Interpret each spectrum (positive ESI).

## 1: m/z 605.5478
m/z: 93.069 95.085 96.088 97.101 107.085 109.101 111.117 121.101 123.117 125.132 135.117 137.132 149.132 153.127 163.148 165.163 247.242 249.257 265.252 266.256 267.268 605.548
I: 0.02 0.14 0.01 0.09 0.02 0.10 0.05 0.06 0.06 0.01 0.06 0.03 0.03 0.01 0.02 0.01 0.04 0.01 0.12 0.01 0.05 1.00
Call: Composition C39H73O4+; not identified further. Class: Glycerolipids. RT 3444 s.
Fragment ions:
- 93.069: C7H9+
- 95.085: C7H11+
- 97.101: C7H13+
- 107.085: C8H11+
- 109.101: C8H13+
- 111.117: C8H15+
- 121.101: C9H13+
- 123.117: C9H15+
- 125.132: C9H17+
- 135.117: C10H15+
- 137.132: C10H17+
- 149.132: C11H17+
- 153.127: C10H17O+
- 163.148: C12H19+
- 165.163: C12H21+
- 247.242: C18H31+
- 249.257: C18H33+
- 265.252: C18H33O+
- 267.268: C18H35O+
- 605.548: C39H73O4+ precursor

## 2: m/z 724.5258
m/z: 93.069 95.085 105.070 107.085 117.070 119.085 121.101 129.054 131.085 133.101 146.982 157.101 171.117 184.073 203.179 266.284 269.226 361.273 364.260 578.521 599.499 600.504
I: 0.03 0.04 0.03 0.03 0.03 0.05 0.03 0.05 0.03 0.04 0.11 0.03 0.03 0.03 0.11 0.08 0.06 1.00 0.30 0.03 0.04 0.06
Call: Composition C41H75NO7P+; not identified further. Class: Glycerophospholipids. RT 3445 s.
Fragment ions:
- 119.085: C9H11+
- 129.054: C6H9O3+
- 133.101: C10H13+
- 203.179: C15H23+
- 266.284: C18H36N+
- 269.226: C20H29+
- 361.273: C23H37O3+
- 364.260: C18H39NO4P+

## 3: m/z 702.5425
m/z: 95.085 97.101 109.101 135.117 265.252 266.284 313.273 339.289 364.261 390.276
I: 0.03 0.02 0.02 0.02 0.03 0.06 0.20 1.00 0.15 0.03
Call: Composition C39H77NO7P+; not identified further. Class: Glycerophospholipids. RT 3463 s.
Fragment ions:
- 266.284: C18H36N+
- 313.273: C19H37O3+
- 339.289: C21H39O3+
- 364.261: C18H39NO4P+

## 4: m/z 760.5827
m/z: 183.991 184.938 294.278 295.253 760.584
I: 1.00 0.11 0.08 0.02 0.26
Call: Composition C42H83NO8P+; not identified further. Class: Glycerophospholipids. RT 3512 s.
Fragment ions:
- 183.991: C7H5O4P+•
- 294.278: C19H36NO+
- 760.584: C42H83NO8P+ precursor

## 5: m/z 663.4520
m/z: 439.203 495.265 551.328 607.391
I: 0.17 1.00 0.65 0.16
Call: Neutral formula C42H63O4P ([M+H]+); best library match Tris(2,4-di-tert-butylphenyl)phosphate, SMILES CC(C)(C)c1ccc(OP(=O)(Oc2ccc(C(C)(C)C)cc2C(C)(C)C)Oc2ccc(C(C)(C)C)cc2C(C)(C)C)c(C(C)(C)C)c1. RT 3521 s.
Fragment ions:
- 439.203: C26H32O4P+
- 495.265: C30H40O4P+
- 551.328: C34H48O4P+
- 607.391: C38H56O4P+ (loss of C4H8)

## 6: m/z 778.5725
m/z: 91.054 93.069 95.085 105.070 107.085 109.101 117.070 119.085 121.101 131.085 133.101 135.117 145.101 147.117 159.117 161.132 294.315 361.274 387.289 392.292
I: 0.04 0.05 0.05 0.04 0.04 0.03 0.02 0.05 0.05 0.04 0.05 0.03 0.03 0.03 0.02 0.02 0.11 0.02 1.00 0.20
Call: Composition C45H81NO7P+; not identified further. Class: Glycerophospholipids. RT 3523 s.
Fragment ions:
- 91.054: C7H7+
- 93.069: C7H9+
- 95.085: C7H11+
- 107.085: C8H11+
- 119.085: C9H11+
- 121.101: C9H13+
- 131.085: C10H11+
- 133.101: C10H13+
- 294.315: C20H40N+
- 387.289: C25H39O3+
- 392.292: C20H43NO4P+

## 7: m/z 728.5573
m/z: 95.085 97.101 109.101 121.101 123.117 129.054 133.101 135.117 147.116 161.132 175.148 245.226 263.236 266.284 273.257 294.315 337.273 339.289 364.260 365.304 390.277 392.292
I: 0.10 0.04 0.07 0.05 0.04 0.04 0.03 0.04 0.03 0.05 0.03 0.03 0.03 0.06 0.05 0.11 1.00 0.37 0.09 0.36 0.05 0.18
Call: Ion C41H79NO7P+, likely [M+H]+ of C41H78NO7P; structure open. Class: Glycerophospholipids. RT 3547 s.
Fragment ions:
- 95.085: C7H11+
- 109.101: C8H13+
- 121.101: C9H13+
- 123.117: C9H15+
- 161.132: C12H17+
- 266.284: C18H36N+
- 273.257: C20H33+
- 294.315: C20H40N+
- 337.273: C21H37O3+
- 339.289: C21H39O3+
- 364.260: C18H39NO4P+
- 365.304: C23H41O3+
- 392.292: C20H43NO4P+

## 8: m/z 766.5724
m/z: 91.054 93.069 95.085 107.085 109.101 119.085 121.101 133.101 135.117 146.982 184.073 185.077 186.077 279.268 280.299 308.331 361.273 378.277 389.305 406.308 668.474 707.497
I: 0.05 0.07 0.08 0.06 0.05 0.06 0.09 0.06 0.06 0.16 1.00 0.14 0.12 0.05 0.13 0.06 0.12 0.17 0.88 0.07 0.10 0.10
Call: Composition C44H81NO7P+; not identified further. RT 3549 s.
Fragment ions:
- 91.054: C7H7+
- 93.069: C7H9+
- 95.085: C7H11+
- 107.085: C8H11+
- 109.101: C8H13+
- 119.085: C9H11+
- 121.101: C9H13+
- 133.101: C10H13+
- 135.117: C10H15+
- 184.073: C5H15NO4P+
- 279.268: C19H35O+
- 280.299: C19H38N+
- 308.331: C21H42N+
- 361.273: C23H37O3+
- 378.277: C19H41NO4P+
- 389.305: C25H41O3+
- 406.308: C21H45NO4P+
- 668.474: C38H69O7P+•

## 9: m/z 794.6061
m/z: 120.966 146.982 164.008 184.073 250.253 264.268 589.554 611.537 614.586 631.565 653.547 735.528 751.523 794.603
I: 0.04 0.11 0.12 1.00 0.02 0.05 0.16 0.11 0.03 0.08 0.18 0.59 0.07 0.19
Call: [M+H]+ of PC O-38:5, C46H84NO7P. RT 3555 s.
Fragment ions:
- 184.073: C5H15NO4P+
- 264.268: C18H34N+
- 589.554: C39H73O3+
- 611.537: C41H71O3+
- 631.565: C41H75O4+
- 735.528: C43H76O7P+ (loss of C3H9N)
- 794.603: C46H85NO7P+ precursor

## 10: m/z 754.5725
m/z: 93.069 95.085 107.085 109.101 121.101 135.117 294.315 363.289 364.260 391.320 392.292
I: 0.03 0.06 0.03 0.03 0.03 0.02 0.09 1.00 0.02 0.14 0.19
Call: Composition C43H81NO7P+; not identified further. RT 3579 s.
Fragment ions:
- 95.085: C7H11+
- 294.315: C20H40N+
- 363.289: C23H39O3+
- 391.320: C25H43O3+
- 392.292: C20H43NO4P+

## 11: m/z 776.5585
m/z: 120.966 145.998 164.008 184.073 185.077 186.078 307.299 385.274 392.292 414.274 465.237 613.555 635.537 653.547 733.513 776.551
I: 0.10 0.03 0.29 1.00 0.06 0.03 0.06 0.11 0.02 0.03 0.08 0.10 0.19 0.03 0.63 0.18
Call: Formula only (level 4): ion C45H79NO7P+; adduct uncertain. RT 3583 s.
Fragment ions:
- 184.073: C5H15NO4P+
- 307.299: C21H39O+
- 385.274: C25H37O3+
- 613.555: C41H73O3+
- 733.513: C43H74O7P+ (loss of C2H5N)
- 776.551: C45H79NO7P+ precursor

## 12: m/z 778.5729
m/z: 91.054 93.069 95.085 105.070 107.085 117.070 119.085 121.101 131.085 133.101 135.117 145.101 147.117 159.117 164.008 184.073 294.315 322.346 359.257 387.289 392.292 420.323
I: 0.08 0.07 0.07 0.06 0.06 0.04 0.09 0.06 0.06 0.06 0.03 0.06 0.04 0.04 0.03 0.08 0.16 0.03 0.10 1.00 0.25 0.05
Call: Composition C45H81NO7P+; not identified further. Class: Glycerophospholipids. RT 3585 s.
Fragment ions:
- 91.054: C7H7+
- 93.069: C7H9+
- 95.085: C7H11+
- 105.070: C8H9+
- 107.085: C8H11+
- 119.085: C9H11+
- 121.101: C9H13+
- 131.085: C10H11+
- 133.101: C10H13+
- 145.101: C11H13+
- 147.117: C11H15+
- 184.073: C5H15NO4P+
- 294.315: C20H40N+
- 359.257: C23H35O3+
- 387.289: C25H39O3+
- 392.292: C20H43NO4P+
- 420.323: C22H47NO4P+

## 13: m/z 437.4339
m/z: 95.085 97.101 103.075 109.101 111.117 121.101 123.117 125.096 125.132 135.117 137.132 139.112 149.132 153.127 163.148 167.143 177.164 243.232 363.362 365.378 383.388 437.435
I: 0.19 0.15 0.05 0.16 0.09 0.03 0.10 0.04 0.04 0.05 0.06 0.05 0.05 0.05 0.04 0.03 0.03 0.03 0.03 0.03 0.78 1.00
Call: Tentative composition C29H57O2+. This ion alone may not settle the call. RT 3590 s.
Fragment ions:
- 95.085: C7H11+
- 97.101: C7H13+
- 103.075: C5H11O2+
- 109.101: C8H13+
- 111.117: C8H15+
- 121.101: C9H13+
- 123.117: C9H15+
- 125.096: C8H13O+
- 125.132: C9H17+
- 135.117: C10H15+
- 137.132: C10H17+
- 139.112: C9H15O+
- 149.132: C11H17+
- 153.127: C10H17O+
- 163.148: C12H19+
- 167.143: C11H19O+
- 177.164: C13H21+
- 243.232: C15H31O2+
- 363.362: C25H47O+ (loss of C4H10O)
- 365.378: C25H49O+ (loss of C4H8O)
- 383.388: C25H51O2+ (loss of C4H6)
- 437.435: C29H57O2+ precursor

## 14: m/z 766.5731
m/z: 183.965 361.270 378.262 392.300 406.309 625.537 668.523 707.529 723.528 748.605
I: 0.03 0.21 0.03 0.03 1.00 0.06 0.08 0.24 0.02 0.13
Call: Composition C44H81NO7P+; not identified further. RT 3613 s.
Fragment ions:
- 406.309: C28H40NO+

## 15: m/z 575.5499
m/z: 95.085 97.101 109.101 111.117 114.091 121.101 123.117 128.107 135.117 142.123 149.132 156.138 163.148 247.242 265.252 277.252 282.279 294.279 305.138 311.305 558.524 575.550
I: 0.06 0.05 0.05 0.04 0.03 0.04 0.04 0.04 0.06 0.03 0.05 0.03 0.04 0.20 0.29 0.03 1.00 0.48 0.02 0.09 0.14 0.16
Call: Composition C37H71N2O2+; not identified further. RT 3613 s.
Fragment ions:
- 95.085: C7H11+
- 97.101: C7H13+
- 109.101: C8H13+
- 111.117: C8H15+
- 135.117: C10H15+
- 149.132: C11H17+
- 163.148: C12H19+
- 247.242: C18H31+
- 265.252: C18H33O+
- 282.279: C18H36NO+
- 294.279: C19H36NO+
- 311.305: C19H39N2O+
- 558.524: C37H68NO2+ (loss of NH3)
- 575.550: C37H71N2O2+ precursor

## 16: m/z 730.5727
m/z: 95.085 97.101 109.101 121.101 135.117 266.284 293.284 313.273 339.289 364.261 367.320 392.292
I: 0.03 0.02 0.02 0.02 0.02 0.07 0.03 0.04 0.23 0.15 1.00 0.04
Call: Composition C41H81NO7P+; not identified further. RT 3634 s.
Fragment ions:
- 266.284: C18H36N+
- 339.289: C21H39O3+
- 364.261: C18H39NO4P+
- 367.320: C23H43O3+

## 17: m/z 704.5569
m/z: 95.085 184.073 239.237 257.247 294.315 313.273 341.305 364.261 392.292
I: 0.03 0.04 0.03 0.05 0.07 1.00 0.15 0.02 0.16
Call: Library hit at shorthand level: PE O-34:1 | C39H78NO7P | [M+H]+. Only the total of carbons and double bonds is known. Compound class: ether phosphatidylethanolamine. RT 3635 s.
Fragment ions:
- 95.085: C7H11+
- 184.073: C5H15NO4P+
- 239.237: C16H31O+
- 257.247: C16H33O2+
- 294.315: C20H40N+
- 313.273: C19H37O3+
- 341.305: C21H41O3+
- 364.261: C18H39NO4P+
- 392.292: C20H43NO4P+

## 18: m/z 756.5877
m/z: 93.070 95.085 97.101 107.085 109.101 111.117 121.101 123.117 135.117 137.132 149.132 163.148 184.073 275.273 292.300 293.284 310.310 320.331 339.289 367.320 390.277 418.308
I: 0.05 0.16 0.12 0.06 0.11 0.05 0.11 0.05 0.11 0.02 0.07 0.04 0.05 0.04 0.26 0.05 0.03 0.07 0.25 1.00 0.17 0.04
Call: Composition C43H83NO7P+; not identified further. RT 3648 s.
Fragment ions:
- 93.070: C7H9+
- 95.085: C7H11+
- 97.101: C7H13+
- 107.085: C8H11+
- 109.101: C8H13+
- 111.117: C8H15+
- 121.101: C9H13+
- 123.117: C9H15+
- 135.117: C10H15+
- 149.132: C11H17+
- 184.073: C5H15NO4P+
- 292.300: C20H38N+
- 293.284: C20H37O+
- 320.331: C22H42N+
- 339.289: C21H39O3+
- 367.320: C23H43O3+
- 390.277: C20H41NO4P+

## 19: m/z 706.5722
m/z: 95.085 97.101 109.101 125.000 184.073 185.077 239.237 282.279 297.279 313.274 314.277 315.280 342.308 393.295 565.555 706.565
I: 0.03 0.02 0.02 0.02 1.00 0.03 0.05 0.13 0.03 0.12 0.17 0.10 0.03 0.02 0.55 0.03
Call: Composition C39H81NO7P+; not identified further. Class: Glycerophospholipids. RT 3656 s.
Fragment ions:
- 184.073: C5H15NO4P+
- 239.237: C16H31O+
- 282.279: C18H36NO+
- 313.274: C19H37O3+
- 565.555: C37H73O3+

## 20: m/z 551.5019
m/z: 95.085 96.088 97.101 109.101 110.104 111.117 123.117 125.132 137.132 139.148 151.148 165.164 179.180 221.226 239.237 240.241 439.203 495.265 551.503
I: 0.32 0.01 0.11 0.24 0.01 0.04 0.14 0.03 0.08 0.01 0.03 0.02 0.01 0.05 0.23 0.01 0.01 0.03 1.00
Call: Composition C35H67O4+; not identified further. RT 3668 s.
Fragment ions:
- 95.085: C7H11+
- 97.101: C7H13+
- 109.101: C8H13+
- 111.117: C8H15+
- 123.117: C9H15+
- 125.132: C9H17+
- 137.132: C10H17+
- 151.148: C11H19+
- 165.164: C12H21+
- 221.226: C16H29+
- 239.237: C16H31O+
- 551.503: C35H67O4+ precursor

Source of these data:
Species: Homo sapiens
Mass spectrometer: LTQ Orbitrap Velos
Method: lipidomics, positive mode
Treatment: MERS-CoV delta4b mutant infection
Time: 7 hours
Material: Calu-3 2B4 cells
Project: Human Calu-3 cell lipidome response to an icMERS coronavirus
